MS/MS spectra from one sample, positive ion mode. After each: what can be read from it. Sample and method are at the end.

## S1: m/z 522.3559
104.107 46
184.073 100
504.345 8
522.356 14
Fragments are those of a lysophosphatidylcholine. Mass fits LPC 18:1, C26H52NO7P, as [M+H]+. tR 47.0 min.
Peak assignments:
- 104.107 C5H14NO+
- 184.073 C5H15NO4P+
- 504.345 C26H51NO6P+ (H2O lost)
- 522.356 C26H53NO7P+ precursor

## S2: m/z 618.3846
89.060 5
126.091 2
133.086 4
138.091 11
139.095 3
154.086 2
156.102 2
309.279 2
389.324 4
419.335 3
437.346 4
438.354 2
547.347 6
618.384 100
Ion C30H53N5NaO7+, likely [M+Na]+ of C30H53N5O7; structure open. This ion alone may not settle the call. tR 46.4 min.
Peak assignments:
- 126.091 C7H12NO+
- 138.091 C8H12NO+
- 154.086 C8H12NO2+
- 156.102 C8H14NO2+
- 437.346 C22H46N4NaO3+
- 438.354 C21H48N3O6+
- 547.347 C27H48N4NaO6+ (C3H5NO lost)
- 618.384 C30H53N5NaO7+ precursor

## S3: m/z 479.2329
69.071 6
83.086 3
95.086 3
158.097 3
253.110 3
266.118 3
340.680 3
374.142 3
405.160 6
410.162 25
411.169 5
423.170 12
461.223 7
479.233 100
Formula C31H30N2O3 ([M+H]+), rings plus double bonds: 18. No structure assigned. tR 46.3 min.
Peak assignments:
- 69.071 C5H9+
- 83.086 C6H11+
- 95.086 C7H11+
- 158.097 C11H12N+
- 253.110 C16H15NO2+•
- 266.118 C17H16NO2+
- 374.142 C26H18N2O+•
- 405.160 C27H21N2O2+ (C4H10O lost)
- 410.162 C26H22N2O3+•
- 423.170 C27H23N2O3+ (C4H8 lost)
- 461.223 C31H29N2O2+ (H2O lost)
- 479.233 C31H31N2O3+ precursor

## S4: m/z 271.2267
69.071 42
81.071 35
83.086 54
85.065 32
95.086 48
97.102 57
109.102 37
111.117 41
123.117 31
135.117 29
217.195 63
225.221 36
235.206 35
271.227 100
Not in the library, but it fragments like 12-Hydroxy lauric acid (O=C(O)CCCCCCCCCCCO) offset by +54.0470 = +C4H6. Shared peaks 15, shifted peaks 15. Formula C16H30O3, [M+H]+. The link is tentative. tR 47.5 min.
Peak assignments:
- 69.071 C5H9+
- 81.071 C6H9+
- 83.086 C6H11+
- 85.065 C5H9O+
- 95.086 C7H11+
- 97.102 C7H13+
- 109.102 C8H13+
- 111.117 C8H15+
- 123.117 C9H15+
- 135.117 C10H15+
- 217.195 C16H25+ (3 H2O lost)
- 235.206 C16H27O+ (2 H2O lost)
- 271.227 C16H31O3+ precursor

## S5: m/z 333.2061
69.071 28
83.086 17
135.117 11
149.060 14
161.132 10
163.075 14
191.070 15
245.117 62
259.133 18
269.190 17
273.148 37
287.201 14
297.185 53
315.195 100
The ion is C20H29O4+. tR 47.2 min.
Peak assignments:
- 69.071 C5H9+
- 83.086 C6H11+
- 135.117 C10H15+
- 149.060 C9H9O2+
- 161.132 C12H17+
- 163.075 C10H11O2+
- 191.070 C11H11O3+
- 245.117 C15H17O3+ (C5H12O lost)
- 259.133 C16H19O3+ (C4H10O lost)
- 269.190 C19H25O+ (CH2O2 + H2O lost)
- 273.148 C17H21O3+ (C3H8O lost)
- 287.201 C19H27O2+ (CH2O2 lost)
- 297.185 C20H25O2+ (2 H2O lost)
- 315.195 C20H27O3+ (H2O lost)

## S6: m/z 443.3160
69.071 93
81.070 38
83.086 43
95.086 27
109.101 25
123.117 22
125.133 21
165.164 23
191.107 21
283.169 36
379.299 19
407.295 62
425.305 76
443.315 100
The ion is C28H43O4+. tR 47.0 min.
Peak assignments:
- 69.071 C5H9+
- 81.070 C6H9+
- 83.086 C6H11+
- 95.086 C7H11+
- 109.101 C8H13+
- 123.117 C9H15+
- 125.133 C9H17+
- 165.164 C12H21+
- 191.107 C12H15O2+
- 283.169 C19H23O2+
- 407.295 C28H39O2+ (2 H2O lost)
- 425.305 C28H41O3+ (H2O lost)
- 443.315 C28H43O4+ precursor

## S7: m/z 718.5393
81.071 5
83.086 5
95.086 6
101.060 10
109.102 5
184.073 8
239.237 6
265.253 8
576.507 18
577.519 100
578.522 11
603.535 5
The ion is C39H77NO8P+. Class: Glycerophospholipids. tR 46.9 min.
Peak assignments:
- 81.071 C6H9+
- 83.086 C6H11+
- 95.086 C7H11+
- 101.060 C5H9O2+
- 109.102 C8H13+
- 184.073 C5H15NO4P+
- 239.237 C16H31O+
- 265.253 C18H33O+
- 577.519 C37H69O4+

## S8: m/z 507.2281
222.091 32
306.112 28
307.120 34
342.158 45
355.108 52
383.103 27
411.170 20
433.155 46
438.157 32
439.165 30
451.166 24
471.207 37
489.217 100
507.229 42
Best ion formula, uncertain: C32H31N2O4+. tR 46.2 min.
Peak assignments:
- 222.091 C15H12NO+
- 306.112 C19H16NO3+
- 307.120 C19H17NO3+•
- 342.158 C19H22N2O4+•
- 355.108 C22H15N2O3+
- 383.103 C23H15N2O4+
- 411.170 C26H23N2O3+ (C6H8O lost)
- 433.155 C28H21N2O3+ (C4H10O lost)
- 438.157 C27H22N2O4+•
- 439.165 C27H23N2O4+ (C5H8 lost)
- 451.166 C28H23N2O4+ (C4H8 lost)
- 471.207 C32H27N2O2+ (2 H2O lost)
- 489.217 C32H29N2O3+ (H2O lost)
- 507.229 C32H31N2O4+ precursor
Ranked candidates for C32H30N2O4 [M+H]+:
- Demethylasterriquinone B1, C=CC(C)(C)c1[nH]c2ccccc2c1C1=C(O)C(=O)C(c2c[nH]c3c(CC=C(C)C)cccc23)=C(O)C1=O 0.46
- Asterriquinone CT5, CC(C)=CCc1[nH]c2ccccc2c1C1=C(O)C(=O)C(c2c(CC=C(C)C)[nH]c3ccccc23)=C(O)C1=O 0.06
- C=CC(C)(C)c1[nH]c2ccccc2c1C1=C(O)C(=O)C(c2cc3cccc(CC=C(C)C)c3[nH]2)=C(O)C1=O 0.03
- other 0.45

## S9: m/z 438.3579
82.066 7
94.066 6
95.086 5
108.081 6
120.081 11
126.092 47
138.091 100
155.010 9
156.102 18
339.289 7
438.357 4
The ion is C26H48NO4+. tR 47.9 min.
Peak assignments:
- 82.066 C5H8N+
- 94.066 C6H8N+
- 95.086 C7H11+
- 108.081 C7H10N+
- 120.081 C8H10N+
- 126.092 C7H12NO+
- 138.091 C8H12NO+
- 156.102 C8H14NO2+
- 339.289 C21H39O3+ (C5H9NO lost)
- 438.357 C26H48NO4+ precursor

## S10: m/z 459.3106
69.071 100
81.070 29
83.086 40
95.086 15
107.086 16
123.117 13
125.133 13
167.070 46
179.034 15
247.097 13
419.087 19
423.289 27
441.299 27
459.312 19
The ion is C28H43O5+. tR 47.4 min.
Peak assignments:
- 69.071 C5H9+
- 81.070 C6H9+
- 83.086 C6H11+
- 95.086 C7H11+
- 107.086 C8H11+
- 123.117 C9H15+
- 125.133 C9H17+
- 167.070 C9H11O3+
- 179.034 C9H7O4+
- 247.097 C14H15O4+
- 423.289 C28H39O3+ (2 H2O lost)
- 441.299 C28H41O4+ (H2O lost)
- 459.312 C28H43O5+ precursor

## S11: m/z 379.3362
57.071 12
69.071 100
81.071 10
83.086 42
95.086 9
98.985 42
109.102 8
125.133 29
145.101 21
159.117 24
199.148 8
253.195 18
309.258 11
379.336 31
The ion is C28H43+. tR 47.5 min.
Peak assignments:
- 57.071 C4H9+
- 69.071 C5H9+
- 81.071 C6H9+
- 83.086 C6H11+
- 95.086 C7H11+
- 109.102 C8H13+
- 125.133 C9H17+
- 145.101 C11H13+
- 159.117 C12H15+
- 199.148 C15H19+
- 253.195 C19H25+
- 309.258 C23H33+ (C5H10 lost)
- 379.336 C28H43+ precursor
Ranked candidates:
- Ergosterol, CC(C)C(C)C=CC(C)C1CCC2C3=CC=C4CC(O)CCC4(C)C3CCC21C as [M+H-H2O]+ 0.26
- CC(C)C(C)C=CC(C)C1CCC2C3C(O)C=C4CC(O)CCC4(C)C3CCC12C as [M+H-2H2O]+ 0.08
- CC1=C(C=CC2=CCCC3(C)C2CCC3C(C)C=CC(C)C(C)C)CC(O)CC1 as [M+H-H2O]+ 0.04
- ergosta-7,22-diene-3beta,6beta-diol, CC(C)C(C)C=CC(C)C1CCC2C3=CC(O)C4CC(O)CCC4(C)C3CCC21C as [M+H-2H2O]+ 0.03
- other 0.59

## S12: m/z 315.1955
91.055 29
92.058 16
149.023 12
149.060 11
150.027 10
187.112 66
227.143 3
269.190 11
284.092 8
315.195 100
The ion is C20H27O3+. tR 45.8 min.
Peak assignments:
- 91.055 C7H7+
- 149.023 C8H5O3+
- 149.060 C9H9O2+
- 187.112 C13H15O+
- 227.143 C16H19O+ (C4H8O2 lost)
- 269.190 C19H25O+ (CH2O2 lost)
- 315.195 C20H27O3+ precursor

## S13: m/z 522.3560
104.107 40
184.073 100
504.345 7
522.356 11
Lipid: LPC 18:1 (C26H52NO7P, [M+H]+). tR 46.2 min.
Peak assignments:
- 104.107 C5H14NO+
- 184.073 C5H15NO4P+
- 504.345 C26H51NO6P+ (H2O lost)
- 522.356 C26H53NO7P+ precursor

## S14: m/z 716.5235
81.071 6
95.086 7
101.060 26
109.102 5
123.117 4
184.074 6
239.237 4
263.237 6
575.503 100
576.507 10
The ion is C39H75NO8P+. tR 47.1 min.
Peak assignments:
- 81.071 C6H9+
- 95.086 C7H11+
- 101.060 C5H9O2+
- 109.102 C8H13+
- 123.117 C9H15+
- 184.074 C5H15NO4P+
- 239.237 C16H31O+
- 263.237 C18H31O+
- 575.503 C37H67O4+

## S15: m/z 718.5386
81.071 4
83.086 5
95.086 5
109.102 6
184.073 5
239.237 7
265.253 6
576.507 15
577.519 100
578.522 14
The ion is C39H77NO8P+. tR 47.4 min.
Peak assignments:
- 81.071 C6H9+
- 83.086 C6H11+
- 95.086 C7H11+
- 109.102 C8H13+
- 184.073 C5H15NO4P+
- 239.237 C16H31O+
- 265.253 C18H33O+
- 577.519 C37H69O4+

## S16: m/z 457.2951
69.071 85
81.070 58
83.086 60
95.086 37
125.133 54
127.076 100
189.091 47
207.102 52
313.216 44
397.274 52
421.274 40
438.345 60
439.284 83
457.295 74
The ion is C28H41O5+. tR 46.8 min.
Peak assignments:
- 69.071 C5H9+
- 81.070 C6H9+
- 83.086 C6H11+
- 95.086 C7H11+
- 125.133 C9H17+
- 127.076 C7H11O2+
- 189.091 C12H13O2+
- 207.102 C12H15O3+
- 313.216 C21H29O2+
- 397.274 C26H37O3+ (C2H4O2 lost)
- 421.274 C28H37O3+ (2 H2O lost)
- 439.284 C28H39O4+ (H2O lost)
- 457.295 C28H41O5+ precursor

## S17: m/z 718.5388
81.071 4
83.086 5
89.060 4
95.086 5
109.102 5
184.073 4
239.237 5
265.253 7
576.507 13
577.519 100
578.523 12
phosphatidylethanolamine; PE 34:1; C39H76NO8P; [M+H]+. tR 48.0 min.
Peak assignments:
- 81.071 C6H9+
- 83.086 C6H11+
- 95.086 C7H11+
- 109.102 C8H13+
- 239.237 C16H31O+
- 265.253 C18H33O+
- 577.519 C37H69O4+

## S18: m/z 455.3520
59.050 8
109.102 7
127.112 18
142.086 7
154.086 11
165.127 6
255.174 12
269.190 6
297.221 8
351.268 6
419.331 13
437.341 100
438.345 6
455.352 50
The ion is C30H47O3+. tR 46.4 min.
Peak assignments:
- 59.050 C3H7O+
- 109.102 C8H13+
- 127.112 C8H15O+
- 165.127 C11H17O+
- 255.174 C18H23O+
- 269.190 C19H25O+
- 297.221 C21H29O+
- 351.268 C25H35O+
- 419.331 C30H43O+ (2 H2O lost)
- 437.341 C30H45O2+ (H2O lost)
- 455.352 C30H47O3+ precursor

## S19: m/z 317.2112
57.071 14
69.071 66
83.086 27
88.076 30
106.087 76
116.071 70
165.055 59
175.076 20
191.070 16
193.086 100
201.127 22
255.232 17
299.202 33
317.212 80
The ion is C20H29O3+. tR 47.4 min.
Peak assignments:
- 57.071 C4H9+
- 69.071 C5H9+
- 83.086 C6H11+
- 165.055 C9H9O3+
- 175.076 C11H11O2+
- 191.070 C11H11O3+
- 193.086 C11H13O3+
- 201.127 C14H17O+
- 299.202 C20H27O2+ (H2O lost)
- 317.212 C20H29O3+ precursor

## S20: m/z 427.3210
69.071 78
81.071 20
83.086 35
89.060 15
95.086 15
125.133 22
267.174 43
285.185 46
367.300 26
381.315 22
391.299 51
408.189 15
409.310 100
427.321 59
The ion is C28H43O3+. tR 46.1 min.
Peak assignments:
- 69.071 C5H9+
- 81.071 C6H9+
- 83.086 C6H11+
- 95.086 C7H11+
- 125.133 C9H17+
- 267.174 C19H23O+
- 285.185 C19H25O2+
- 367.300 C26H39O+ (C2H4O2 lost)
- 381.315 C27H41O+ (CH2O2 lost)
- 391.299 C28H39O+ (2 H2O lost)
- 409.310 C28H41O2+ (H2O lost)
- 427.321 C28H43O3+ precursor

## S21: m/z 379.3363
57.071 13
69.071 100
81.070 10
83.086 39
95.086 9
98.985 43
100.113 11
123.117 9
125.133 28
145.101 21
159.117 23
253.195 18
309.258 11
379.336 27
The ion is C28H43+. tR 46.9 min.
Peak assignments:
- 57.071 C4H9+
- 69.071 C5H9+
- 81.070 C6H9+
- 83.086 C6H11+
- 95.086 C7H11+
- 123.117 C9H15+
- 125.133 C9H17+
- 145.101 C11H13+
- 159.117 C12H15+
- 253.195 C19H25+
- 309.258 C23H33+ (C5H10 lost)
- 379.336 C28H43+ precursor
Ranked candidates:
- Ergosterol, CC(C)C(C)C=CC(C)C1CCC2C3=CC=C4CC(O)CCC4(C)C3CCC21C as [M+H-H2O]+ 0.26
- CC(C)C(C)C=CC(C)C1CCC2C3C(O)C=C4CC(O)CCC4(C)C3CCC12C as [M+H-2H2O]+ 0.08
- CC1=C(C=CC2=CCCC3(C)C2CCC3C(C)C=CC(C)C(C)C)CC(O)CC1 as [M+H-H2O]+ 0.04
- ergosta-7,22-diene-3beta,6beta-diol, CC(C)C(C)C=CC(C)C1CCC2C3=CC(O)C4CC(O)CCC4(C)C3CCC21C as [M+H-2H2O]+ 0.03
- other 0.59

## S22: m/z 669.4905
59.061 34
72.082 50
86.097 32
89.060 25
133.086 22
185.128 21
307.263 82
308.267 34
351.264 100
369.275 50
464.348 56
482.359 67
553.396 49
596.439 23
Ion C34H65N6O7+, likely [M+NH4]+ of C34H61N5O7; structure open. tR 47.1 min.
Peak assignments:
- 59.061 C2H7N2+
- 72.082 C4H10N+
- 86.097 C5H12N+
- 185.128 C9H17N2O2+
- 307.263 C20H35O2+
- 553.396 C29H53N4O6+
- 596.439 C31H58N5O6+ (C3H7NO lost)

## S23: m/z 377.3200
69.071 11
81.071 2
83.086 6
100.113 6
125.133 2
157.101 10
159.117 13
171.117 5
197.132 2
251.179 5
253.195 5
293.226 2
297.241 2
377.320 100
The ion is C28H41+. tR 47.5 min.
Peak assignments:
- 69.071 C5H9+
- 81.071 C6H9+
- 83.086 C6H11+
- 125.133 C9H17+
- 157.101 C12H13+
- 159.117 C12H15+
- 171.117 C13H15+
- 197.132 C15H17+
- 251.179 C19H23+
- 253.195 C19H25+
- 293.226 C22H29+ (C6H12 lost)
- 377.320 C28H41+ precursor
Ranked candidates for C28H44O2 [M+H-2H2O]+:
- CC1=C(C=CC2=CCCC3(C)C2CCC3C(C)C=CC(C)C(C)C)CC(O)CC1O 0.06
- CC(C)C(C)C=CC(C)C1CCC2C3=C(CCC21C)C1(C)CCC(O)CC1(O)C=C3 (in silico) 0.05
- other 0.89

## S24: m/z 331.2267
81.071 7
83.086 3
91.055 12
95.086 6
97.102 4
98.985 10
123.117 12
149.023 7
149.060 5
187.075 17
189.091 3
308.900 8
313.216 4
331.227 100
The ion is C21H31O3+. tR 48.1 min.
Peak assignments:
- 81.071 C6H9+
- 83.086 C6H11+
- 91.055 C7H7+
- 95.086 C7H11+
- 97.102 C7H13+
- 123.117 C9H15+
- 149.023 C8H5O3+
- 149.060 C9H9O2+
- 187.075 C12H11O2+
- 189.091 C12H13O2+
- 313.216 C21H29O2+ (H2O lost)
- 331.227 C21H31O3+ precursor

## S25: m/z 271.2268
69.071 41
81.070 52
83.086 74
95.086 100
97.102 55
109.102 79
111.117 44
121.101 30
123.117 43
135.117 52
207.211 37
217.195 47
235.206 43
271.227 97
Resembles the [M+H]+ spectrum of FA 16:1 (m/z 255.2319); the precursor differs by +O. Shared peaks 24, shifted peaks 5. So [M+H]+ of C16H30O3. Reads as an extra oxygen (hydroxylated or oxidized form). The scaffold is a hypothesis. tR 46.7 min.
Peak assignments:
- 69.071 C5H9+
- 81.070 C6H9+
- 83.086 C6H11+
- 95.086 C7H11+
- 97.102 C7H13+
- 109.102 C8H13+
- 111.117 C8H15+
- 121.101 C9H13+
- 123.117 C9H15+
- 135.117 C10H15+
- 235.206 C16H27O+ (2 H2O lost)
- 271.227 C16H31O3+ precursor

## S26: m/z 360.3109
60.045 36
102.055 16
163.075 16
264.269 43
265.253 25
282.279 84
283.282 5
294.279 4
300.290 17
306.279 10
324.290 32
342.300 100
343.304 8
Lipid Cer 20:0;O3 (C20H41NO4, [M+H]+), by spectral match. tR 47.2 min.
Peak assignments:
- 60.045 C2H6NO+
- 102.055 C4H8NO2+
- 264.269 C18H34N+ (C2H8O4 lost)
- 265.253 C18H33O+ (C2H9NO3 lost)
- 282.279 C18H36NO+ (C2H6O3 lost)
- 294.279 C19H36NO+ (CH6O3 lost)
- 300.290 C18H38NO2+ (C2H4O2 lost)
- 306.279 C20H36NO+ (3 H2O lost)
- 324.290 C20H38NO2+ (2 H2O lost)
- 342.300 C20H40NO3+ (H2O lost)

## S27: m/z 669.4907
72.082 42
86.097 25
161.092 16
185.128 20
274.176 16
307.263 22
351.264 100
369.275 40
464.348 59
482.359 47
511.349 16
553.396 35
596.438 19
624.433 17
Ion C34H65N6O7+, likely [M+NH4]+ of C34H61N5O7; structure open. tR 46.5 min.
Peak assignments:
- 72.082 C4H10N+
- 86.097 C5H12N+
- 161.092 C6H13N2O3+
- 185.128 C9H17N2O2+
- 274.176 C12H24N3O4+
- 511.349 C26H47N4O6+
- 553.396 C29H53N4O6+
- 596.438 C31H58N5O6+ (C3H7NO lost)
- 624.433 C32H58N5O7+ (C2H7N lost)

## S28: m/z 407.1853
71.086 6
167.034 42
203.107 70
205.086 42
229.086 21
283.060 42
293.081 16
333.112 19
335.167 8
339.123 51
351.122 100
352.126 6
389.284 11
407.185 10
The ion is C25H27O5+. tR 46.5 min.
Peak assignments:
- 71.086 C5H11+
- 167.034 C8H7O4+
- 203.107 C13H15O2+
- 205.086 C12H13O3+
- 229.086 C14H13O3+
- 283.060 C16H11O5+
- 293.081 C18H13O4+
- 333.112 C21H17O4+ (C4H10O lost)
- 335.167 C22H23O3+ (C3H4O2 lost)
- 339.123 C20H19O5+ (C5H8 lost)
- 351.122 C21H19O5+ (C4H8 lost)
- 407.185 C25H27O5+ precursor

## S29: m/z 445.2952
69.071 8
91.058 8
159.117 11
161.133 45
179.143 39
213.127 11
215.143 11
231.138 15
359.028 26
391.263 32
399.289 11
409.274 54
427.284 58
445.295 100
The ion is C27H41O5+. tR 47.6 min.
Peak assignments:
- 69.071 C5H9+
- 159.117 C12H15+
- 161.133 C12H17+
- 179.143 C12H19O+
- 213.127 C15H17O+
- 215.143 C15H19O+
- 231.138 C15H19O2+
- 391.263 C27H35O2+ (3 H2O lost)
- 399.289 C26H39O3+ (CH2O2 lost)
- 409.274 C27H37O3+ (2 H2O lost)
- 427.284 C27H39O4+ (H2O lost)
- 445.295 C27H41O5+ precursor

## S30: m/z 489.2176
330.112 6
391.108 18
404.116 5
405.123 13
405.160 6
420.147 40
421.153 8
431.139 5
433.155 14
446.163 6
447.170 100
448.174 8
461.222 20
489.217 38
The ion is C32H29N2O3+. This ion alone may not settle the call. tR 46.7 min.
Peak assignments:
- 330.112 C21H16NO3+
- 391.108 C25H15N2O3+ (C7H14 lost)
- 405.123 C26H17N2O3+ (C6H12 lost)
- 405.160 C27H21N2O2+ (C5H8O lost)
- 420.147 C27H20N2O3+•
- 431.139 C28H19N2O3+ (C4H10 lost)
- 433.155 C28H21N2O3+ (C4H8 lost)
- 447.170 C29H23N2O3+ (C3H6 lost)
- 461.222 C31H29N2O2+ (CO lost)
- 489.217 C32H29N2O3+ precursor

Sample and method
Organism or sample type: Aspergillus nidulans
Mass spectrometer: Q Exactive
Study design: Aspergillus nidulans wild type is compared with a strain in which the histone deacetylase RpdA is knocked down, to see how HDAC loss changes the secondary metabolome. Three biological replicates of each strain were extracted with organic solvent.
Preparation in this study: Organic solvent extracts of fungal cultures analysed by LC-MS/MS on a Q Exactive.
This injection: extract: organic solvent extract; strain: FGSC A4; genotype: wild type
Dataset: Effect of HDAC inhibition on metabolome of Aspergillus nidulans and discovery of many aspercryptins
